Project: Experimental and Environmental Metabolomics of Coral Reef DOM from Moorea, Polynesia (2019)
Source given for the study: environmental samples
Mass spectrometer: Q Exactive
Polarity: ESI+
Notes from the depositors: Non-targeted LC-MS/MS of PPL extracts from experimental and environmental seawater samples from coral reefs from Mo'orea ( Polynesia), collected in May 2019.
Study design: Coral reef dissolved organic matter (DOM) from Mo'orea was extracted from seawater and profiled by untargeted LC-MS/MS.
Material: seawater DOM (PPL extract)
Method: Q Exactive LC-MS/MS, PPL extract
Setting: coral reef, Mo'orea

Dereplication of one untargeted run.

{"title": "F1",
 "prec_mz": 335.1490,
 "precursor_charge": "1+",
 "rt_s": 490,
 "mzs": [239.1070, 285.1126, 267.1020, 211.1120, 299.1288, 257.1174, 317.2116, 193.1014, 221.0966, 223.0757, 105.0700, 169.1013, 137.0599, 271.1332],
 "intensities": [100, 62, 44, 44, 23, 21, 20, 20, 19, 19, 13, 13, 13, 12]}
Ion C18H23O6+, likely [M+H]+ of C18H22O6; structure open. Estimated probability 0.86.
Annotated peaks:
105.0700 = C8H9+
137.0599 = C8H9O2+
169.1013 = C13H13+
193.1014 = C15H13+
211.1120 = C15H15O+
221.0966 = C16H13O+
223.0757 = C15H11O2+
239.1070 = C16H15O2+ (C2H8O4 lost)
257.1174 = C16H17O3+ (C2H6O3 lost)
267.1020 = C17H15O3+ (CH8O3 lost)
271.1332 = C17H19O3+ (CH2O2 + H2O lost)
285.1126 = C17H17O4+ (CH6O2 lost)
299.1288 = C18H19O4+ (2 H2O lost)

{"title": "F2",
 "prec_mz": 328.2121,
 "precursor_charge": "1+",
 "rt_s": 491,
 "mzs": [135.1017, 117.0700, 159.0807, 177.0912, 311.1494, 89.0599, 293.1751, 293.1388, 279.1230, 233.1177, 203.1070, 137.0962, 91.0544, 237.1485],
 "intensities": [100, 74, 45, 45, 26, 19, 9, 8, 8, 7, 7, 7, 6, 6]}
Ion C17H30NO5+, likely [M+NH4]+ of C17H26O5; structure open. Estimated probability 0.96.
Annotated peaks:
91.0544 = C7H7+
117.0700 = C9H9+
135.1017 = C6H15O3+
137.0962 = C9H13O+
159.0807 = C11H11O+
177.0912 = C11H13O2+
233.1177 = C14H17O3+ (C3H13NO2 lost)
237.1485 = C14H21O3+ (C3H9NO2 lost)
293.1751 = C17H25O4+ (H2O + NH3 lost)

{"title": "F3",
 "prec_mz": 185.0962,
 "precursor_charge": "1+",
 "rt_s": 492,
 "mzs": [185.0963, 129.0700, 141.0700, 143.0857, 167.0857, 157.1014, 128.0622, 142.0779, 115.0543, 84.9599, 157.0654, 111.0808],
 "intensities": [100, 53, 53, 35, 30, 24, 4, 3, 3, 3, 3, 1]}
Ion formula C13H13O+; adduct and structure open. Estimated probability 1.00.
Annotated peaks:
115.0543 = C9H7+ (C4H6O lost)
129.0700 = C10H9+ (C3H4O lost)
141.0700 = C11H9+ (C2H4O lost)
143.0857 = C11H11+ (C2H2O lost)
157.0654 = C11H9O+ (C2H4 lost)
157.1014 = C12H13+ (CO lost)
167.0857 = C13H11+ (H2O lost)
185.0963 = precursor

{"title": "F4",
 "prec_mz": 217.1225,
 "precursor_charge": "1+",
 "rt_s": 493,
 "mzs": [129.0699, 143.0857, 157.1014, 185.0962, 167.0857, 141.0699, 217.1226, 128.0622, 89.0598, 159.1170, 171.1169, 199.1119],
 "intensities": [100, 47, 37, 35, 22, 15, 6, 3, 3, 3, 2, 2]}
Ion formula C14H17O2+; adduct and structure open. Estimated probability 1.00.
Annotated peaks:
129.0699 = C10H9+ (C4H8O2 lost)
141.0699 = C11H9+ (C3H8O2 lost)
143.0857 = C11H11+ (C3H6O2 lost)
157.1014 = C12H13+ (C2H4O2 lost)
167.0857 = C13H11+ (CH6O2 lost)
185.0962 = C13H13O+ (CH4O lost)
217.1226 = precursor

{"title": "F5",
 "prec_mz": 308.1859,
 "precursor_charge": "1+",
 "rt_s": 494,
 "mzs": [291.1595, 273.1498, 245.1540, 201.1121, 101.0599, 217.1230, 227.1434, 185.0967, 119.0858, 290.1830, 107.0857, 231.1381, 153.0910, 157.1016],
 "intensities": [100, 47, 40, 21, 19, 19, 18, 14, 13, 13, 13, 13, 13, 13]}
Ion C17H26NO4+, likely [M+NH4]+ of C17H22O4; structure open. Estimated probability 0.94.
Annotated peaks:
101.0599 = C5H9O2+
107.0857 = C8H11+
119.0858 = C9H11+
153.0910 = C9H13O2+
157.1016 = C12H13+
201.1121 = C10H17O4+
217.1230 = C14H17O2+ (C3H9NO2 lost)
227.1434 = C16H19O+ (CH7NO3 lost)
231.1381 = C15H19O2+ (C2H7NO2 lost)
245.1540 = C16H21O2+ (CH5NO2 lost)
291.1595 = C17H23O4+ (NH3 lost)

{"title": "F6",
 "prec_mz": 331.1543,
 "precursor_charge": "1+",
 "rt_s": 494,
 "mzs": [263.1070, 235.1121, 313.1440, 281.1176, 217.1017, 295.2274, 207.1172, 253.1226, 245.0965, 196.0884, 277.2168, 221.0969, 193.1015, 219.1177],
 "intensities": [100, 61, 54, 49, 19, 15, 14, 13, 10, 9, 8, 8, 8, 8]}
Ion formula C19H23O5+; adduct and structure open. Estimated probability 1.00.
Annotated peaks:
193.1015 = C15H13+
207.1172 = C16H15+
217.1017 = C17H13+
219.1177 = C17H15+
221.0969 = C16H13O+
235.1121 = C17H15O+ (C2H8O4 lost)
245.0965 = C18H13O+ (CH10O4 lost)
253.1226 = C17H17O2+ (C2H6O3 lost)
263.1070 = C18H15O2+ (CH8O3 lost)
281.1176 = C18H17O3+ (CH6O2 lost)
313.1440 = C19H21O4+ (H2O lost)

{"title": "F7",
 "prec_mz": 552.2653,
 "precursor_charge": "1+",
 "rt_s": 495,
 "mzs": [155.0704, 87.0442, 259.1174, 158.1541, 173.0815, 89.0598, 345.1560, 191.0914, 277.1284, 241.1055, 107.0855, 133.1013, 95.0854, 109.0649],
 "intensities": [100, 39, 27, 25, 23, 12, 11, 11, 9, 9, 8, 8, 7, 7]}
Ion formula C24H42NO13+; adduct and structure open. Class: Carboxylic acids and derivatives. Estimated probability 1.00.
Annotated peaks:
87.0442 = C4H7O2+
89.0598 = C4H9O2+
95.0854 = C7H11+
107.0855 = C8H11+
109.0649 = C7H9O+
133.1013 = C10H13+
155.0704 = C8H11O3+
158.1541 = C9H20NO+
173.0815 = C8H13O4+
191.0914 = C8H15O5+
259.1174 = C12H19O6+
277.1284 = C12H21O7+

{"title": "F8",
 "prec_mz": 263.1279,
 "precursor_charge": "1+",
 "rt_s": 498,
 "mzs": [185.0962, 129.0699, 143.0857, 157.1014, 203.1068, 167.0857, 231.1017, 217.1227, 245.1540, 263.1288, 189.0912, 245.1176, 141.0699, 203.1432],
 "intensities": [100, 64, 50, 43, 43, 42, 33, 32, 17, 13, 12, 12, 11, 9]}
Ion formula C15H19O4+; adduct and structure open. Estimated probability 1.00.
Annotated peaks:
129.0699 = C10H9+
141.0699 = C11H9+
143.0857 = C11H11+
157.1014 = C12H13+
167.0857 = C13H11+ (C2H8O4 lost)
185.0962 = C13H13O+ (C2H6O3 lost)
189.0912 = C12H13O2+ (C3H6O2 lost)
203.1068 = C13H15O2+ (C2H4O2 lost)
217.1227 = C14H17O2+ (CH2O2 lost)
231.1017 = C14H15O3+ (CH4O lost)
245.1176 = C15H17O3+ (H2O lost)
263.1288 = precursor
